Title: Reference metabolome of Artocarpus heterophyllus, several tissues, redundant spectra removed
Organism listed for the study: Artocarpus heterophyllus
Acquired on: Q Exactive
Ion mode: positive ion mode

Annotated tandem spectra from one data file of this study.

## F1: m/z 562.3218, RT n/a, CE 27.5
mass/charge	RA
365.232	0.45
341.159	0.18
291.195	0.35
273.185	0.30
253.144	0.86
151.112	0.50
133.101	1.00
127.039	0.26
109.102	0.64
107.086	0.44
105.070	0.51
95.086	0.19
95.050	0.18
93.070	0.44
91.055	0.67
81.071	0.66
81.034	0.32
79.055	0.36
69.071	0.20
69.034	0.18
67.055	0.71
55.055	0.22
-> Likely formula C27H44O11 ([M+NH4]+, ion C27H48NO11+). Estimated probability 0.98.
Peaks:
365.232 C21H33O5+ (loss of C6H15NO6)
273.185 C18H25O2+
253.144 C14H21O4+
151.112 C10H15O+
133.101 C10H13+
127.039 C6H7O3+
109.102 C8H13+
107.086 C8H11+
105.070 C8H9+
95.086 C7H11+
95.050 C6H7O+
93.070 C7H9+
91.055 C7H7+
81.071 C6H9+
81.034 C5H5O+
79.055 C6H7+
69.071 C5H9+
69.034 C4H5O+
67.055 C5H7+
55.055 C4H7+

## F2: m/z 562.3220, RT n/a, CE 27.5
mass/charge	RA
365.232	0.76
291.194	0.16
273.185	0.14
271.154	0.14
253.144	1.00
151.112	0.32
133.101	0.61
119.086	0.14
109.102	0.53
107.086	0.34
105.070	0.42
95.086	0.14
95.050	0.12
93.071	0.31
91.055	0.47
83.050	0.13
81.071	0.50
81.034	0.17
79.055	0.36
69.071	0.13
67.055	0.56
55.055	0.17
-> Likely formula C27H44O11 ([M+NH4]+, ion C27H48NO11+). Estimated probability 0.99.
Peaks:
365.232 C21H33O5+ (loss of C6H15NO6)
273.185 C18H25O2+
271.154 C14H23O5+
253.144 C14H21O4+
151.112 C10H15O+
133.101 C10H13+
119.086 C9H11+
109.102 C8H13+
107.086 C8H11+
105.070 C8H9+
95.086 C7H11+
95.050 C6H7O+
93.071 C7H9+
91.055 C7H7+
83.050 C5H7O+
81.071 C6H9+
81.034 C5H5O+
79.055 C6H7+
69.071 C5H9+
67.055 C5H7+
55.055 C4H7+

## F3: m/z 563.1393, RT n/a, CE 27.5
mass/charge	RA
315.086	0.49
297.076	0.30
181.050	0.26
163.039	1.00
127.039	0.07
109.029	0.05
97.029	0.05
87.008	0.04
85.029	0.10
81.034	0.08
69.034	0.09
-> Likely formula C26H26O14 ([M+H]+, ion C26H27O14+). Estimated probability 0.86.
Peaks:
315.086 C17H15O6+
297.076 C17H13O5+
181.050 C9H9O4+
163.039 C9H7O3+
127.039 C6H7O3+
109.029 C6H5O2+
97.029 C5H5O2+
87.008 C3H3O3+
85.029 C4H5O2+
81.034 C5H5O+
69.034 C4H5O+

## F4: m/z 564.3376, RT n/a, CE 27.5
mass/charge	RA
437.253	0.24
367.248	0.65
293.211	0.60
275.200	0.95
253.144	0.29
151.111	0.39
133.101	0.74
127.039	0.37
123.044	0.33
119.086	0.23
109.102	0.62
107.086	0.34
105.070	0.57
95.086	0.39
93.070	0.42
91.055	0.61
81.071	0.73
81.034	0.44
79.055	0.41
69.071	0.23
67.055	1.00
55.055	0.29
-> Likely formula C27H46O11 ([M+NH4]+, ion C27H50NO11+). Estimated probability 0.95.
Peaks:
367.248 C21H35O5+ (loss of C6H15NO6)
275.200 C18H27O2+
253.144 C14H21O4+
151.111 C10H15O+
133.101 C10H13+
127.039 C6H7O3+
123.044 C7H7O2+
119.086 C9H11+
109.102 C8H13+
107.086 C8H11+
105.070 C8H9+
95.086 C7H11+
93.070 C7H9+
91.055 C7H7+
81.071 C6H9+
81.034 C5H5O+
79.055 C6H7+
69.071 C5H9+
67.055 C5H7+
55.055 C4H7+

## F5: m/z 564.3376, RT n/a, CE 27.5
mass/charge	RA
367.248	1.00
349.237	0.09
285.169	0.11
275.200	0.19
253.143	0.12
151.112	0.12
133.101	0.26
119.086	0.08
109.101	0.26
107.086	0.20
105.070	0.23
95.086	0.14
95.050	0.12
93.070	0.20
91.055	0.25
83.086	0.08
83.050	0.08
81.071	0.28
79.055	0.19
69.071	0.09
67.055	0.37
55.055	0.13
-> Likely formula C27H46O11 ([M+NH4]+, ion C27H50NO11+). Estimated probability 0.97.
Peaks:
367.248 C21H35O5+ (loss of C6H15NO6)
275.200 C18H27O2+
253.143 C14H21O4+
151.112 C10H15O+
133.101 C10H13+
119.086 C9H11+
109.101 C8H13+
107.086 C8H11+
105.070 C8H9+
95.086 C7H11+
95.050 C6H7O+
93.070 C7H9+
91.055 C7H7+
83.086 C6H11+
83.050 C5H7O+
81.071 C6H9+
79.055 C6H7+
69.071 C5H9+
67.055 C5H7+
55.055 C4H7+

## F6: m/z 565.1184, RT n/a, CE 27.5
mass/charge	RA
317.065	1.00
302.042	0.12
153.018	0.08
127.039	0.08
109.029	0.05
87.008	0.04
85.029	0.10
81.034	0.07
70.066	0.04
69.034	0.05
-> Isorhamnetin 3-(6''-malonylglucoside), COc1cc(-c2oc3cc(O)cc(O)c3c(=O)c2OC2OC(COC(=O)CC(=O)O)C(O)C(O)C2O)ccc1O or a close isomer (C25H24O15, [M+H]+). Likely class: Flavonoids. Estimated probability 0.91.
Structure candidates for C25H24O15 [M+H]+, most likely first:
Isorhamnetin 3-(6''-malonylglucoside), COc1cc(-c2oc3cc(O)cc(O)c3c(=O)c2OC2OC(COC(=O)CC(=O)O)C(O)C(O)C2O)ccc1O: 0.48
something else: 0.52
Peaks:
317.065 C16H13O7+
302.042 C15H10O7+•
153.018 C7H5O4+
127.039 C6H7O3+
109.029 C6H5O2+
87.008 C3H3O3+
85.029 C4H5O2+
81.034 C5H5O+
69.034 C4H5O+

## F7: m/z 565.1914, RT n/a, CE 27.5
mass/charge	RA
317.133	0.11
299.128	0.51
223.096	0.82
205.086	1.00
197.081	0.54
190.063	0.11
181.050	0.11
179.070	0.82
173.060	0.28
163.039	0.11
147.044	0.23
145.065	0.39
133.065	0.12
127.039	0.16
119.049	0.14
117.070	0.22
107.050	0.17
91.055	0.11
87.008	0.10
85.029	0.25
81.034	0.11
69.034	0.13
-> Composition C27H33O13+; not identified further. Estimated probability 0.99.
Peaks:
299.128 C18H19O4+
223.096 C12H15O4+
205.086 C12H13O3+
197.081 C10H13O4+
190.063 C11H10O3+•
181.050 C9H9O4+
179.070 C10H11O3+
173.060 C11H9O2+
163.039 C9H7O3+
147.044 C9H7O2+
145.065 C10H9O+
133.065 C9H9O+
127.039 C6H7O3+
119.049 C8H7O+
117.070 C9H9+
107.050 C7H7O+
91.055 C7H7+
87.008 C3H3O3+
85.029 C4H5O2+
81.034 C5H5O+
69.034 C4H5O+

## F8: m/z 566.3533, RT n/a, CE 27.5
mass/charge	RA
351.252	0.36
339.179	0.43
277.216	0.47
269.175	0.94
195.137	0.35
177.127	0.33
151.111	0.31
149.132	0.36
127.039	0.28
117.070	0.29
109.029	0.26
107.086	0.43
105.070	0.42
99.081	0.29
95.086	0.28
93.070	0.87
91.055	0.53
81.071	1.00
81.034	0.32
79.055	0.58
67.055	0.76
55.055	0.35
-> Likely formula C27H48O11 ([M+NH4]+, ion C27H52NO11+). Estimated probability 0.95.
Peaks:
277.216 C18H29O2+
269.175 C15H25O4+
195.137 C12H19O2+
177.127 C12H17O+
151.111 C10H15O+
149.132 C11H17+
127.039 C6H7O3+
117.070 C9H9+
109.029 C6H5O2+
107.086 C8H11+
105.070 C8H9+
99.081 C6H11O+
95.086 C7H11+
93.070 C7H9+
91.055 C7H7+
81.071 C6H9+
81.034 C5H5O+
79.055 C6H7+
67.055 C5H7+
55.055 C4H7+

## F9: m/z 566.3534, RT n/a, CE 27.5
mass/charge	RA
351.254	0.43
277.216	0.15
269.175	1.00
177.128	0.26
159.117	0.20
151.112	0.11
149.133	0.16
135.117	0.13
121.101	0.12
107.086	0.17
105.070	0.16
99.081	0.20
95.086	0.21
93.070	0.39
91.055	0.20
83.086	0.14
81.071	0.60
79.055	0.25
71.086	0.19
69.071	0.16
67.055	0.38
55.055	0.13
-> Likely formula C27H48O11 ([M+NH4]+, ion C27H52NO11+). Estimated probability 0.96.
Peaks:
277.216 C18H29O2+
269.175 C15H25O4+
177.128 C12H17O+
159.117 C12H15+
151.112 C10H15O+
149.133 C11H17+
135.117 C10H15+
121.101 C9H13+
107.086 C8H11+
105.070 C8H9+
99.081 C6H11O+
95.086 C7H11+
93.070 C7H9+
91.055 C7H7+
83.086 C6H11+
81.071 C6H9+
79.055 C6H7+
71.086 C5H11+
69.071 C5H9+
67.055 C5H7+
55.055 C4H7+

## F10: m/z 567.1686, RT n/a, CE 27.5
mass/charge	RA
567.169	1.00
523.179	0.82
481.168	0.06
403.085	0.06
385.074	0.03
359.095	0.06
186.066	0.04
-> Likely formula C24H32O14 ([M+Na]+, ion C24H32NaO14+). Estimated probability 0.95.
Peaks:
567.169 precursor
523.179 C23H32NaO12+ (loss of CO2)
481.168 C21H30NaO11+ (loss of C3H2O3)
403.085 C14H20NaO12+ (loss of C10H12O2)
385.074 C14H18NaO11+ (loss of C10H14O3)
359.095 C13H20NaO10+

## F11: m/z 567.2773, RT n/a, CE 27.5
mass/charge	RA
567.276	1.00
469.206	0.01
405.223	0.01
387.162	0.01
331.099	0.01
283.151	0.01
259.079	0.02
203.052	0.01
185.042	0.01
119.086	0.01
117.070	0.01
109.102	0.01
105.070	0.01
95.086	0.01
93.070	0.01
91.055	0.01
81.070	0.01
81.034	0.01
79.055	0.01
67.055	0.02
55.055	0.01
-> Likely formula C27H44O11 ([M+Na]+, ion C27H44NaO11+). Estimated probability 0.93.
Structure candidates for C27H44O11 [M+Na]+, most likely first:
C=CC(=C)CCC=C(C)CCC=C(C)COC1OC(CO)C(OC2OC(CO)C(O)C(O)C2O)C(O)C1O: 0.13
something else: 0.87
Peaks:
567.276 precursor
259.079 C9H16NaO7+
203.052 C6H12NaO6+
185.042 C6H10NaO5+
119.086 C9H11+
117.070 C9H9+
109.102 C8H13+
105.070 C8H9+
95.086 C7H11+
93.070 C7H9+
91.055 C7H7+
81.070 C6H9+
81.034 C5H5O+
79.055 C6H7+
67.055 C5H7+
55.055 C4H7+

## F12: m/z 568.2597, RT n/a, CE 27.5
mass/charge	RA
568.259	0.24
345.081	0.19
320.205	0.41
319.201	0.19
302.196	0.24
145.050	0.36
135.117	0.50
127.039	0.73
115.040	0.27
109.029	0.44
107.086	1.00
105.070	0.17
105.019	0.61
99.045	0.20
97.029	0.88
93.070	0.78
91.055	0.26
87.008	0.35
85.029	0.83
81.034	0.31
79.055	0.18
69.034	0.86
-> Likely formula C24H38O14 ([M+NH4]+, ion C24H42NO14+). Estimated probability 0.96.
Peaks:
568.259 precursor
145.050 C6H9O4+
135.117 C10H15+
127.039 C6H7O3+
115.040 C5H7O3+
109.029 C6H5O2+
107.086 C8H11+
105.070 C8H9+
105.019 C3H5O4+
99.045 C5H7O2+
97.029 C5H5O2+
93.070 C7H9+
91.055 C7H7+
87.008 C3H3O3+
85.029 C4H5O2+
81.034 C5H5O+
79.055 C6H7+
69.034 C4H5O+

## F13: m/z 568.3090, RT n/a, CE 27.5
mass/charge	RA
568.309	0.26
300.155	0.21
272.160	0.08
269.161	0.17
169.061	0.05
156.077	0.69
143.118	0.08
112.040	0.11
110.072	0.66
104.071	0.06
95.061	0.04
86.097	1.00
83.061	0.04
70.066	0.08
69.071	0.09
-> Composition C25H42N7O8+; not identified further. Likely class: Polypeptides. Estimated probability 0.98.
Peaks:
568.309 precursor
300.155 C13H22N3O5+
272.160 C12H22N3O4+
169.061 C7H9N2O3+
156.077 C6H10N3O2+
143.118 C7H15N2O+
112.040 C5H6NO2+
110.072 C5H8N3+
104.071 C4H10NO2+
95.061 C5H7N2+
86.097 C5H12N+
83.061 C4H7N2+
70.066 C4H8N+
69.071 C5H9+

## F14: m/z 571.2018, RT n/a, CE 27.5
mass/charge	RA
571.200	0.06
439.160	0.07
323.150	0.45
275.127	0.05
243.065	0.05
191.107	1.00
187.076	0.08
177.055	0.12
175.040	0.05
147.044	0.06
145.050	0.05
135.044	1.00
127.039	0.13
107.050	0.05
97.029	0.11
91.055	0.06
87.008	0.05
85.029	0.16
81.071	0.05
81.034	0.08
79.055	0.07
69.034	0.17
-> Ion formula probably C26H35O14+. Estimated probability 0.89.
Peaks:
571.200 precursor
439.160 C21H27O10+ (loss of C5H8O4)
323.150 C17H23O6+
275.127 C16H19O4+
243.065 C14H11O4+
191.107 C12H15O2+
187.076 C12H11O2+
177.055 C10H9O3+
175.040 C10H7O3+
147.044 C9H7O2+
145.050 C6H9O4+
135.044 C8H7O2+
127.039 C6H7O3+
107.050 C7H7O+
97.029 C5H5O2+
91.055 C7H7+
87.008 C3H3O3+
85.029 C4H5O2+
81.071 C6H9+
81.034 C5H5O+
79.055 C6H7+
69.034 C4H5O+

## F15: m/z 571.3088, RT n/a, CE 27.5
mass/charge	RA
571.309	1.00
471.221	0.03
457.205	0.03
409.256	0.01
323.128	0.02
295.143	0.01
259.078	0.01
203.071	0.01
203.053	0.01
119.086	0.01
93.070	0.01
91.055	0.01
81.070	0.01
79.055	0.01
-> Likely formula C27H48O11 ([M+Na]+, ion C27H48NaO11+). Estimated probability 0.91.
Peaks:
571.309 precursor
471.221 C21H36NaO10+ (loss of C6H12O)
457.205 C20H34NaO10+ (loss of C7H14O)
409.256 C21H38NaO6+ (loss of C6H10O5)
203.071 C12H11O3+
203.053 C6H12NaO6+
119.086 C9H11+
93.070 C7H9+
91.055 C7H7+
81.070 C6H9+
79.055 C6H7+

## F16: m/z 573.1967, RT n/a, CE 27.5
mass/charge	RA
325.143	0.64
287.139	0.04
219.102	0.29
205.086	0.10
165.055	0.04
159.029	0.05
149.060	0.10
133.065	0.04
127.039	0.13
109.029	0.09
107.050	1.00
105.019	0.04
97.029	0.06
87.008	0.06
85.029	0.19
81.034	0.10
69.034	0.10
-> Likely formula C29H32O12 ([M+H]+, ion C29H33O12+). Estimated probability 0.93.
Peaks:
325.143 C20H21O4+
219.102 C13H15O3+
205.086 C12H13O3+
165.055 C9H9O3+
159.029 C6H7O5+
149.060 C9H9O2+
133.065 C9H9O+
127.039 C6H7O3+
109.029 C6H5O2+
107.050 C7H7O+
105.019 C3H5O4+
97.029 C5H5O2+
87.008 C3H3O3+
85.029 C4H5O2+
81.034 C5H5O+
69.034 C4H5O+

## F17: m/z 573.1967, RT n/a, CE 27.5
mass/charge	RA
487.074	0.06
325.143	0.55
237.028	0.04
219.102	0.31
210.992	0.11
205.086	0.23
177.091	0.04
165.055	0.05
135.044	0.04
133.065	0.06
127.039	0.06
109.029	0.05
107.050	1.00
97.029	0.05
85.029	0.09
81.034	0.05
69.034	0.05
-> Likely formula C29H32O12 ([M+H]+, ion C29H33O12+). Estimated probability 0.91.
Peaks:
325.143 C20H21O4+
219.102 C13H15O3+
205.086 C12H13O3+
177.091 C11H13O2+
165.055 C9H9O3+
135.044 C8H7O2+
133.065 C9H9O+
127.039 C6H7O3+
109.029 C6H5O2+
107.050 C7H7O+
97.029 C5H5O2+
85.029 C4H5O2+
81.034 C5H5O+
69.034 C4H5O+

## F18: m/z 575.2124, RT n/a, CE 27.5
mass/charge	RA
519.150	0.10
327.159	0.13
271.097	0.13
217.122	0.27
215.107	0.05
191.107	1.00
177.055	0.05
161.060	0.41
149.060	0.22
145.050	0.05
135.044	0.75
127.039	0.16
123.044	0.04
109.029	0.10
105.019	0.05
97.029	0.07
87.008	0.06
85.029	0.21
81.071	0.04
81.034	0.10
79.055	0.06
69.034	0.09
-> Likely formula C29H34O12 ([M+H]+, ion C29H35O12+). Estimated probability 0.93.
Peaks:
519.150 C25H27O12+ (loss of C4H8)
271.097 C16H15O4+
217.122 C14H17O2+
215.107 C14H15O2+
191.107 C12H15O2+
177.055 C10H9O3+
161.060 C10H9O2+
149.060 C9H9O2+
145.050 C6H9O4+
135.044 C8H7O2+
127.039 C6H7O3+
123.044 C7H7O2+
109.029 C6H5O2+
105.019 C3H5O4+
97.029 C5H5O2+
87.008 C3H3O3+
85.029 C4H5O2+
81.071 C6H9+
81.034 C5H5O+
79.055 C6H7+
69.034 C4H5O+

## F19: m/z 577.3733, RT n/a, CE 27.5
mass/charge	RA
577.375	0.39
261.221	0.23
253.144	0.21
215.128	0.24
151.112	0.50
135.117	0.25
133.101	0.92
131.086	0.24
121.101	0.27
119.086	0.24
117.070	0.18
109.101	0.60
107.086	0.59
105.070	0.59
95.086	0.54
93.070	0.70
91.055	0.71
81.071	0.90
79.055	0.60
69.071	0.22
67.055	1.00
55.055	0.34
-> Composition C33H53O8+; not identified further. Estimated probability 0.93.
Peaks:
577.375 precursor
253.144 C14H21O4+
215.128 C11H19O4+
151.112 C10H15O+
135.117 C10H15+
133.101 C10H13+
131.086 C10H11+
121.101 C9H13+
119.086 C9H11+
117.070 C9H9+
109.101 C8H13+
107.086 C8H11+
105.070 C8H9+
95.086 C7H11+
93.070 C7H9+
91.055 C7H7+
81.071 C6H9+
79.055 C6H7+
69.071 C5H9+
67.055 C5H7+
55.055 C4H7+

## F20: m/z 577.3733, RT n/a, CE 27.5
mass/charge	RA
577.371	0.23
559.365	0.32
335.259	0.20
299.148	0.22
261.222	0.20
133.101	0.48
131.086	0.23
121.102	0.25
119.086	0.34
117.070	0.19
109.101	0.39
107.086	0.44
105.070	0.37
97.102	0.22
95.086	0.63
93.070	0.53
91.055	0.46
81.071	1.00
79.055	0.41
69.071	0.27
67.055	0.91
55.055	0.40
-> Composition C33H53O8+; not identified further. Estimated probability 0.93.
Peaks:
577.371 precursor
559.365 C33H51O7+ (loss of H2O)
335.259 C21H35O3+
261.222 C18H29O+
133.101 C10H13+
131.086 C10H11+
121.102 C9H13+
119.086 C9H11+
117.070 C9H9+
109.101 C8H13+
107.086 C8H11+
105.070 C8H9+
97.102 C7H13+
95.086 C7H11+
93.070 C7H9+
91.055 C7H7+
81.071 C6H9+
79.055 C6H7+
69.071 C5H9+
67.055 C5H7+
55.055 C4H7+
